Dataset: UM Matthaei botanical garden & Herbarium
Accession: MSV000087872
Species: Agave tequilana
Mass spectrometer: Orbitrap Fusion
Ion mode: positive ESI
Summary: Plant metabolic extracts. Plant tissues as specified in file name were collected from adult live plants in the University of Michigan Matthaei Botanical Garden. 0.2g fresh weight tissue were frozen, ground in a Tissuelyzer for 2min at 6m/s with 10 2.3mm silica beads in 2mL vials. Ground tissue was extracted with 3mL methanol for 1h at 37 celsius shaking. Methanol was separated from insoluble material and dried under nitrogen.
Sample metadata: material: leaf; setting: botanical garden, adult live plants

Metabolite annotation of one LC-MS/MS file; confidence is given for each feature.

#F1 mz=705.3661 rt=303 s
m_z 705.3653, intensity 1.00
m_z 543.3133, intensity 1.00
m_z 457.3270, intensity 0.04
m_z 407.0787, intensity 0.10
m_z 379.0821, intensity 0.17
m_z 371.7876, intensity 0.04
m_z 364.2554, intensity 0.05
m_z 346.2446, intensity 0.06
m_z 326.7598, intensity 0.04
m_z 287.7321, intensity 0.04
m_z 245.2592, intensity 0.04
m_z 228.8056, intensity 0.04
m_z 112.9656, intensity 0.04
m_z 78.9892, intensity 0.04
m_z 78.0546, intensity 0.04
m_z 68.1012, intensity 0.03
Not annotated.

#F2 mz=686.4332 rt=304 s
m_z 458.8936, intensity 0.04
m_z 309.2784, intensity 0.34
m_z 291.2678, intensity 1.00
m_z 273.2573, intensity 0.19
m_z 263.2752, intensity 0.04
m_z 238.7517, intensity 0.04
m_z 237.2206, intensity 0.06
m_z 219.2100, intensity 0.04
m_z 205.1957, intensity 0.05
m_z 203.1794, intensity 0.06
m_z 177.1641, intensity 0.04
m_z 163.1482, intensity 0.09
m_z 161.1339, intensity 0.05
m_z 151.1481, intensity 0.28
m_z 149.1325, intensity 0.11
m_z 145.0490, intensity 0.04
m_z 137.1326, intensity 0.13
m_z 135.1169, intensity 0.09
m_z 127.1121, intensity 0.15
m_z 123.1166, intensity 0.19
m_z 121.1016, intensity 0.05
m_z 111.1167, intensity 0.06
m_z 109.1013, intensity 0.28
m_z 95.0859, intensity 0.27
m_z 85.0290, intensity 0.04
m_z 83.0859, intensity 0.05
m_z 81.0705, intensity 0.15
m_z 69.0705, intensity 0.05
Ion C32H64NO14+, likely [M+NH4]+ of C32H60O14; structure open. (p = 0.95).
Assigned peaks: 69.0705: C5H9+; 81.0705: C6H9+; 83.0859: C6H11+; 95.0859: C7H11+; 109.1013: C8H13+; 111.1167: C8H15+; 121.1016: C9H13+; 123.1166: C9H15+; 127.1121: C8H15O+; 135.1169: C10H15+; 137.1326: C10H17+; 145.0490: C6H9O4+; 149.1325: C11H17+; 151.1481: C11H19+; 163.1482: C12H19+; 177.1641: C13H21+; 203.1794: C15H23+; 205.1957: C15H25+; 219.2100: C16H27+; 237.2206: C16H29O+; 273.2573: C20H33+; 291.2678: C20H35O+; 309.2784: C20H37O2+

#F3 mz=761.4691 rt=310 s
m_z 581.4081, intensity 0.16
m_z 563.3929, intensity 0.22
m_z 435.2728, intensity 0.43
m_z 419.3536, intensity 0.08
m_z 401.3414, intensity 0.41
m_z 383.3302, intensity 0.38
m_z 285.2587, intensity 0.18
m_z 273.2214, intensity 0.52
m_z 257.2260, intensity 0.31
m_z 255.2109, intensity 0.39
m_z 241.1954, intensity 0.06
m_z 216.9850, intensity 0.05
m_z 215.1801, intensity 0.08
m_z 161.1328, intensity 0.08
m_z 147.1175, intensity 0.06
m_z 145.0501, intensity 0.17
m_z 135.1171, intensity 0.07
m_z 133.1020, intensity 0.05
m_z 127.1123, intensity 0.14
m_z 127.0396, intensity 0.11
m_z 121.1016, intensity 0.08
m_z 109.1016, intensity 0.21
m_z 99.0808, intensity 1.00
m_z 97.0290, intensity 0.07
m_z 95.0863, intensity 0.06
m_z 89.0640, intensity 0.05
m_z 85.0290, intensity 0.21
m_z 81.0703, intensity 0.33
Ion C39H69O14+, likely [M+H]+ of C39H68O14; structure open. Class: Steroids and steroid derivatives. (p = 0.99).
Assigned peaks: 81.0703: C6H9+; 85.0290: C4H5O2+; 95.0863: C7H11+; 97.0290: C5H5O2+; 99.0808: C6H11O+; 109.1016: C8H13+; 121.1016: C9H13+; 127.0396: C6H7O3+; 127.1123: C8H15O+; 133.1020: C10H13+; 135.1171: C10H15+; 145.0501: C6H9O4+; 147.1175: C11H15+; 161.1328: C12H17+; 215.1801: C16H23+; 241.1954: C18H25+; 255.2109: C19H27+; 257.2260: C19H29+; 273.2214: C19H29O+; 383.3302: C27H43O+; 401.3414: C27H45O2+; 563.3929: C33H55O7+

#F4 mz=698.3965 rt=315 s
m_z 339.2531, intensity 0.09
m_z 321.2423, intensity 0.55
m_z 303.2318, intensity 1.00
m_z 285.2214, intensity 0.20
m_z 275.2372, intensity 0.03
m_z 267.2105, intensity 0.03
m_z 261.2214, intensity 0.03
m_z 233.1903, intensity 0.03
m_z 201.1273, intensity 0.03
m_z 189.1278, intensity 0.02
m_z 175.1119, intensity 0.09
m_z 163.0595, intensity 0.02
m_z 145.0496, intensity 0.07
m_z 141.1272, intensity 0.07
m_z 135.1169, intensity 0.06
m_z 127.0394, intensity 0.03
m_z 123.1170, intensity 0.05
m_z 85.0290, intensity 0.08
Ion C32H60NO15+, likely [M+NH4]+ of C32H56O15; structure open. (p = 0.93).
Assigned peaks: 85.0290: C4H5O2+; 123.1170: C9H15+; 135.1169: C10H15+; 141.1272: C9H17O+; 145.0496: C6H9O4+; 175.1119: C12H15O+; 285.2214: C20H29O+; 303.2318: C20H31O2+; 321.2423: C20H33O3+; 339.2531: C20H35O4+

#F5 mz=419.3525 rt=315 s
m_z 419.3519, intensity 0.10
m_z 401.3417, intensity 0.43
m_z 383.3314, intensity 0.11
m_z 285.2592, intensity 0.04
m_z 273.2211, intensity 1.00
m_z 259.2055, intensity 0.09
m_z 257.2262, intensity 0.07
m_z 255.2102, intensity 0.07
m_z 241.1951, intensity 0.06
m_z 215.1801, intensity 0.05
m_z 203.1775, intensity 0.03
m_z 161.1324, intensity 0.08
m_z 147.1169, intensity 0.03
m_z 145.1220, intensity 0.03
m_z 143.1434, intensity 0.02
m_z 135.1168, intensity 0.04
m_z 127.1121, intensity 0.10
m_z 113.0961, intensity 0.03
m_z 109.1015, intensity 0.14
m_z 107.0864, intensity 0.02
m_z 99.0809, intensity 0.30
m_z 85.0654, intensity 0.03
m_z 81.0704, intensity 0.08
Ion formula C27H47O3+; adduct and structure open. Class: Steroids and steroid derivatives. (p = 1.00).
Assigned peaks: 81.0704: C6H9+; 99.0809: C6H11O+; 109.1015: C8H13+; 127.1121: C8H15O+; 161.1324: C12H17+; 215.1801: C16H23+; 257.2262: C19H29+; 259.2055: C18H27O+; 273.2211: C19H29O+; 383.3314: C27H43O+ (loss of 2 H2O); 401.3417: C27H45O2+ (loss of H2O); 419.3519: precursor

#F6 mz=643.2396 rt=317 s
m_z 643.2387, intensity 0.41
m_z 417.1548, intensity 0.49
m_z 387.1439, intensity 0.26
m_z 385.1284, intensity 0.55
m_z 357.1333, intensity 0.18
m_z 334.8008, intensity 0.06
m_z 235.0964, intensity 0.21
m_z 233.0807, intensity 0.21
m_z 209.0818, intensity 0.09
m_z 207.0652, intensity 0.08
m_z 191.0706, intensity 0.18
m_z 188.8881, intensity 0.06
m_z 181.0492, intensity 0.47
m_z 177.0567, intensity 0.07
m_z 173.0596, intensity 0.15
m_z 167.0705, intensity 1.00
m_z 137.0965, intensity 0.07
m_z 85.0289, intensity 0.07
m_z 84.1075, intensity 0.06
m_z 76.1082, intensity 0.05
Ion formula C33H39O13+; adduct and structure open. Class: Furanoid lignans. (p = 1.00).
Assigned peaks: 85.0289: C4H5O2+; 137.0965: C9H13O+; 167.0705: C9H11O3+; 173.0596: C11H9O2+; 181.0492: C9H9O4+; 191.0706: C11H11O3+; 207.0652: C11H11O4+; 209.0818: C11H13O4+; 233.0807: C13H13O4+; 235.0964: C13H15O4+; 357.1333: C20H21O6+; 385.1284: C21H21O7+; 387.1439: C21H23O7+; 417.1548: C22H25O8+; 643.2387: precursor

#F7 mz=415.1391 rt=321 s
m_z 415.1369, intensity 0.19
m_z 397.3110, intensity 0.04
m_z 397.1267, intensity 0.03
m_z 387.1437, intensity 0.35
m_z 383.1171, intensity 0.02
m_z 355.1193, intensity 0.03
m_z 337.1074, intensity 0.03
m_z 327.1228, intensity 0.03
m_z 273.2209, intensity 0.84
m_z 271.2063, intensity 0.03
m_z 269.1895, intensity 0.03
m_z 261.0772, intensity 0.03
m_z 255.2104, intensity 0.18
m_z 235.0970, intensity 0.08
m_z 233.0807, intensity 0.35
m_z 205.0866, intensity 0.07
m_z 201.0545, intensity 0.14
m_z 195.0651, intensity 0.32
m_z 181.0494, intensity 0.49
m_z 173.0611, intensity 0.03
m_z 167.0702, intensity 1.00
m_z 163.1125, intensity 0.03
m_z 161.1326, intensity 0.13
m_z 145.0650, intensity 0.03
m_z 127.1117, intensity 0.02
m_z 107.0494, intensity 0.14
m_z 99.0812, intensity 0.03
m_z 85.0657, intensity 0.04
Ion formula C22H23O8+; adduct and structure open. (p = 0.99).
Assigned peaks: 85.0657: C5H9O+; 107.0494: C7H7O+; 161.1326: C12H17+; 167.0702: C9H11O3+; 181.0494: C9H9O4+; 195.0651: C10H11O4+; 201.0545: C12H9O3+; 205.0866: C12H13O3+; 233.0807: C13H13O4+; 235.0970: C13H15O4+; 387.1437: C21H23O7+ (loss of CO); 415.1369: precursor
Possible structures (probability): COc1cc(C=C(C=O)C(C=O)=Cc2cc(OC)c(O)c(OC)c2)cc(OC)c1O as [M+H]+: 0.19; C=C(C(=O)c1cc(OC)c(O)c(OC)c1)C(CO)C(=O)c1cc(OC)c(O)c(OC)c1 as [M+H-H2O]+: 0.07; COc1cc(C2OC(=O)C3C(c4cc(OC)c(O)c(OC)c4)OCC23)cc(OC)c1O as [M+H-H2O]+ (in silico): 0.04; none of these: 0.70

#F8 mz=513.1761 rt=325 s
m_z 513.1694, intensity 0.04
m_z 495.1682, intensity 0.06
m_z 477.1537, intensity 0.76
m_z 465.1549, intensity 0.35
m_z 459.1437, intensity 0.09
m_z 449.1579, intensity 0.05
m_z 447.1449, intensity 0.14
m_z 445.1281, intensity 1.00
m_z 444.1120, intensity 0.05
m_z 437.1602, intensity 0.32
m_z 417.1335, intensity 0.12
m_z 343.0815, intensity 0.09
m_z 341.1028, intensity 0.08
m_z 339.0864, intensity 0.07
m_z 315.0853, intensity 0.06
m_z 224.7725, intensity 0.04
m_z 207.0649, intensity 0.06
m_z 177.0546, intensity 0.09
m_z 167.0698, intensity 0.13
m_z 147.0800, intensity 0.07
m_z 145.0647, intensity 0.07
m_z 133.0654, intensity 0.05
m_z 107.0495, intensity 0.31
Tentative composition C27H29O10+. (p = 0.86).
Assigned peaks: 107.0495: C7H7O+; 133.0654: C9H9O+; 145.0647: C10H9O+; 147.0800: C10H11O+; 167.0698: C9H11O3+; 177.0546: C10H9O3+; 207.0649: C11H11O4+; 339.0864: C19H15O6+; 341.1028: C19H17O6+; 343.0815: C18H15O7+; 417.1335: C25H21O6+ (loss of C2H8O4); 437.1602: C25H25O7+ (loss of C2H4O3); 445.1281: C26H21O7+ (loss of CH8O3); 447.1449: C26H23O7+ (loss of CH6O3); 459.1437: C27H23O7+ (loss of 3 H2O); 465.1549: C26H25O8+ (loss of CH4O2); 477.1537: C27H25O8+ (loss of 2 H2O)
